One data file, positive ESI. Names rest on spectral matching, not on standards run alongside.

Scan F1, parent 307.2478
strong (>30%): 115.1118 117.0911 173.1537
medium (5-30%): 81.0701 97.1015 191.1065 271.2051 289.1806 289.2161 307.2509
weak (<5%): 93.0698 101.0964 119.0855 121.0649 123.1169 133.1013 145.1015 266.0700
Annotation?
Ion C16H35O5+, likely [M+H]+ of C16H34O5; structure open. Class: Organooxygen compounds. Estimated probability 0.98. Elutes at 4.5 min.
Peaks: 81.0701 = C6H9+; 97.1015 = C7H13+; 115.1118 = C7H15O+; 117.0911 = C6H13O2+; 119.0855 = C9H11+; 173.1537 = C10H21O2+; 307.2509 = C16H35O5+ precursor

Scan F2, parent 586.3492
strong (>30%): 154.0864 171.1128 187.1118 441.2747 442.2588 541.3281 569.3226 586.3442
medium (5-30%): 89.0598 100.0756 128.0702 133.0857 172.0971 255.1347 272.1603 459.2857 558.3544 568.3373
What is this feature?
The ion is C32H48N3O7+. Estimated probability 0.92. Elutes at 4.4 min.
Peaks: 100.0756 = C5H10NO+; 128.0702 = C6H10NO2+; 154.0864 = C8H12NO2+; 171.1128 = C8H15N2O2+; 172.0971 = C8H14NO3+; 187.1118 = C13H15O+; 255.1347 = C12H19N2O4+; 272.1603 = C12H22N3O4+; 441.2747 = C26H37N2O4+; 442.2588 = C26H36NO5+; 459.2857 = C26H39N2O5+; 541.3281 = C31H45N2O6+ (loss of CH3NO); 558.3544 = C31H48N3O6+ (loss of CO); 568.3373 = C32H46N3O6+ (loss of H2O); 569.3226 = C32H45N2O7+ (loss of NH3); 586.3442 = C32H48N3O7+ precursor

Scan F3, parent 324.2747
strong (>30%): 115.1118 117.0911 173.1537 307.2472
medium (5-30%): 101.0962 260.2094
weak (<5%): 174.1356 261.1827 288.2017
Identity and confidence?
Ion C16H38NO5+, likely [M+NH4]+ of C16H34O5; structure open. Class: Organooxygen compounds. Estimated probability 0.99. Elutes at 4.5 min.
Ranked candidates for C16H34O5 [M+NH4]+: CCCCOCC(C)OCC(C)OCC(C)OCC(C)O 45%; 3-[3-[3-(3-butoxypropoxy)propoxy]propoxy]propan-1-ol, CCCCOCCCOCCCOCCCOCCCO 16%; 2-[2-[2-(2-butoxypropoxy)propoxy]propoxy]propan-1-ol, CCCCOC(C)COC(C)COC(C)COC(C)CO 4%; not listed 35%
Peaks: 101.0962 = C6H13O+; 115.1118 = C7H15O+; 117.0911 = C6H13O2+; 173.1537 = C10H21O2+; 307.2472 = C16H35O5+ (loss of NH3)

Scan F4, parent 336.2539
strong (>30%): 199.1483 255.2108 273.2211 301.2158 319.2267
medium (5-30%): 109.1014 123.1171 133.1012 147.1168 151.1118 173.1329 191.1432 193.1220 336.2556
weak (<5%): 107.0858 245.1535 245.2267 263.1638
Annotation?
The ion is C20H34NO3+. Class: Prenol lipids. Estimated probability 1.00. Elutes at 4.4 min.
Peaks: 109.1014 = C8H13+; 123.1171 = C9H15+; 133.1012 = C10H13+; 147.1168 = C11H15+; 151.1118 = C10H15O+; 173.1329 = C13H17+; 191.1432 = C13H19O+; 193.1220 = C12H17O2+; 245.2267 = C18H29+ (loss of C2H5NO3); 255.2108 = C19H27+ (loss of CH7NO3); 273.2211 = C19H29O+ (loss of CH5NO2); 301.2158 = C20H29O2+ (loss of H2O + NH3); 319.2267 = C20H31O3+ (loss of NH3); 336.2556 = C20H34NO3+ precursor

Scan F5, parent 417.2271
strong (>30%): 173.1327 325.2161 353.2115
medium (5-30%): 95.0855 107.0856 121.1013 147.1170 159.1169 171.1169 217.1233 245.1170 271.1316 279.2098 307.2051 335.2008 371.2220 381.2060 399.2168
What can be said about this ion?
The ion is C24H33O6+. Estimated probability 1.00. Elutes at 4.5 min.
Peaks: 95.0855 = C7H11+; 107.0856 = C8H11+; 121.1013 = C9H13+; 147.1170 = C11H15+; 159.1169 = C12H15+; 171.1169 = C13H15+; 173.1327 = C13H17+; 217.1233 = C14H17O2+; 245.1170 = C15H17O3+; 279.2098 = C21H27+; 307.2051 = C22H27O+; 325.2161 = C22H29O2+ (loss of C2H4O4); 335.2008 = C23H27O2+ (loss of CH6O4); 353.2115 = C23H29O3+ (loss of CH2O2 + H2O); 371.2220 = C23H31O4+ (loss of CH2O2); 381.2060 = C24H29O4+ (loss of 2 H2O); 399.2168 = C24H31O5+ (loss of H2O)

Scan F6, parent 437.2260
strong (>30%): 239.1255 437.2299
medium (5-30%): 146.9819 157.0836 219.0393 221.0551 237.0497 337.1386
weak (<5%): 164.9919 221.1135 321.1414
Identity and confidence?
Ion C18H39NaO8P+, likely [M+Na]+ of C18H39O8P; structure open. Class: Organic phosphoric acids and derivatives. Estimated probability 0.92. Elutes at 4.5 min.
Ranked candidates for C18H39O8P [M+Na]+: bis(2-butoxyethyl) 2-(4-hydroxybutoxy)ethyl phosphate, CCCCOCCOP(=O)(OCCOCCCC)OCCOCCCCO 36%; bis(2-butoxyethyl) 2-(3-hydroxybutoxy)ethyl phosphate, CCCCOCCOP(=O)(OCCOCCCC)OCCOCCC(C)O 25%; bis(2-butoxyethyl) 2-(2-hydroxybutoxy)ethyl phosphate, CCCCOCCOP(=O)(OCCOCCCC)OCCOCC(O)CC (in silico) 4%; not listed 35%
Peaks: 146.9819 = C2H5NaO4P+; 157.0836 = C6H14NaO3+; 219.0393 = C6H13NaO5P+; 221.0551 = C6H15NaO5P+; 237.0497 = C6H15NaO6P+; 337.1386 = C12H27NaO7P+; 437.2299 = C18H39NaO8P+ precursor

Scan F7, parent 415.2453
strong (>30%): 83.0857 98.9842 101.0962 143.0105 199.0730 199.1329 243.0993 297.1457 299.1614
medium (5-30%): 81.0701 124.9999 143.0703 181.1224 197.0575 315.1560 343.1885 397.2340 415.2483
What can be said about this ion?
C18H39O8P, [M+H]+: CCCCOCCOP(=O)(OCCOCCCC)OCCOCCC(C)O or an isomer (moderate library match). Elutes at 4.5 min.
Peaks: 81.0701 = C6H9+; 83.0857 = C6H11+; 98.9842 = H4O4P+; 101.0962 = C6H13O+; 124.9999 = C2H6O4P+; 143.0105 = C2H8O5P+; 197.0575 = C6H14O5P+; 199.0730 = C6H16O5P+; 243.0993 = C8H20O6P+; 297.1457 = C12H26O6P+; 299.1614 = C12H28O6P+; 315.1560 = C12H28O7P+; 343.1885 = C14H32O7P+ (loss of C4H8O); 397.2340 = C18H38O7P+ (loss of H2O); 415.2483 = C18H40O8P+ precursor

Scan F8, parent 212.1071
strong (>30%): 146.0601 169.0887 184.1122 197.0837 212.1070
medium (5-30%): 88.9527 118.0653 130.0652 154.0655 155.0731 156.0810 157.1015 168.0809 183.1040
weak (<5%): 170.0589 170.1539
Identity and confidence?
The ion is C14H14NO+. Estimated probability 0.99. Elutes at 4.5 min.
Peaks: 118.0653 = C8H8N+ (loss of C6H6O); 130.0652 = C9H8N+ (loss of C5H6O); 146.0601 = C9H8NO+ (loss of C5H6); 154.0655 = C11H8N+ (loss of C3H6O); 155.0731 = C11H9N+•; 156.0810 = C11H10N+ (loss of C3H4O); 157.1015 = C12H13+ (loss of C2HNO); 168.0809 = C12H10N+ (loss of C2H4O); 169.0887 = C12H11N+•; 184.1122 = C13H14N+ (loss of CO); 197.0837 = C13H11NO+•; 212.1070 = C14H14NO+ precursor

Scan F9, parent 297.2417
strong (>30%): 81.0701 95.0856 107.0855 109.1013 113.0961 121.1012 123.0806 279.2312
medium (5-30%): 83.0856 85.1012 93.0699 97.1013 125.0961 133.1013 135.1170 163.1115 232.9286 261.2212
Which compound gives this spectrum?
The ion is C18H33O3+. Estimated probability 1.00. Elutes at 4.5 min.
Peaks: 81.0701 = C6H9+; 83.0856 = C6H11+; 85.1012 = C6H13+; 93.0699 = C7H9+; 95.0856 = C7H11+; 97.1013 = C7H13+; 107.0855 = C8H11+; 109.1013 = C8H13+; 113.0961 = C7H13O+; 121.1012 = C9H13+; 123.0806 = C8H11O+; 125.0961 = C8H13O+; 133.1013 = C10H13+; 135.1170 = C10H15+; 163.1115 = C11H15O+; 261.2212 = C18H29O+ (loss of 2 H2O); 279.2312 = C18H31O2+ (loss of H2O)

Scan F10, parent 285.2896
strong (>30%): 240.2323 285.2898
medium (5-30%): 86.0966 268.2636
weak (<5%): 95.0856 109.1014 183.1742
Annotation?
Ion C17H37N2O+, likely [M+H]+ of C17H36N2O; structure open. Estimated probability 0.87. Elutes at 4.4 min.
Peaks: 86.0966 = C5H12N+; 95.0856 = C7H11+; 240.2323 = C15H30NO+ (loss of C2H7N); 268.2636 = C17H34NO+ (loss of NH3); 285.2898 = C17H37N2O+ precursor

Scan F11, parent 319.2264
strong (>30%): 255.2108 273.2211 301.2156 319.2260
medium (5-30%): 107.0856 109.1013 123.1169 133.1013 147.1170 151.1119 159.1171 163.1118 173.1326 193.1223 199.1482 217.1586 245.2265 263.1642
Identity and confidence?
The ion is C20H31O3+. Class: Prenol lipids. Estimated probability 1.00. Elutes at 4.4 min.
Peaks: 107.0856 = C8H11+; 109.1013 = C8H13+; 123.1169 = C9H15+; 133.1013 = C10H13+; 147.1170 = C11H15+; 151.1119 = C10H15O+; 159.1171 = C12H15+; 163.1118 = C11H15O+; 173.1326 = C13H17+; 193.1223 = C12H17O2+; 199.1482 = C15H19+; 217.1586 = C15H21O+; 245.2265 = C18H29+ (loss of C2H2O3); 255.2108 = C19H27+ (loss of CH2O2 + H2O); 263.1642 = C16H23O3+ (loss of C4H8); 273.2211 = C19H29O+ (loss of CH2O2); 301.2156 = C20H29O2+ (loss of H2O); 319.2260 = C20H31O3+ precursor

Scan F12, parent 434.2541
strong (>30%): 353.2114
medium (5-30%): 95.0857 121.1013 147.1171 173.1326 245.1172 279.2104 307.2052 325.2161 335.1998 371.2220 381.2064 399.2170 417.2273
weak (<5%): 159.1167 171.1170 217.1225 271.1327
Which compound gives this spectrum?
Ion C24H36NO6+, likely [M+NH4]+ of C24H32O6; structure open. Estimated probability 1.00. Elutes at 4.5 min.
Ranked candidates for C24H32O6 [M+NH4]+: Okilactomycin, C=C1C(=O)C2(C)C(=O)OC34CC(C)C(C(=O)O)=CC3CCCC(C)CC(C)C1OC24 10%; not listed 90%
Peaks: 95.0857 = C7H11+; 121.1013 = C9H13+; 147.1171 = C11H15+; 159.1167 = C12H15+; 171.1170 = C13H15+; 173.1326 = C13H17+; 217.1225 = C14H17O2+; 245.1172 = C15H17O3+; 271.1327 = C17H19O3+; 279.2104 = C21H27+; 307.2052 = C22H27O+; 325.2161 = C22H29O2+; 335.1998 = C23H27O2+ (loss of CH9NO4); 353.2114 = C23H29O3+ (loss of CH7NO3); 371.2220 = C23H31O4+ (loss of CH5NO2); 381.2064 = C24H29O4+ (loss of 2 H2O + NH3); 399.2170 = C24H31O5+ (loss of H2O + NH3); 417.2273 = C24H33O6+ (loss of NH3)

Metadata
Source: Amycolatopsis
MS platform: Q-Exactive
Preparation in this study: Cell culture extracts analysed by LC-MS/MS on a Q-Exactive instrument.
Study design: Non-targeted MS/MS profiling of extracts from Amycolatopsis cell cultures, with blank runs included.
Material: cell culture extract
Method: Q-Exactive LC-MS/MS
Project: Amycolatopsis Extracts
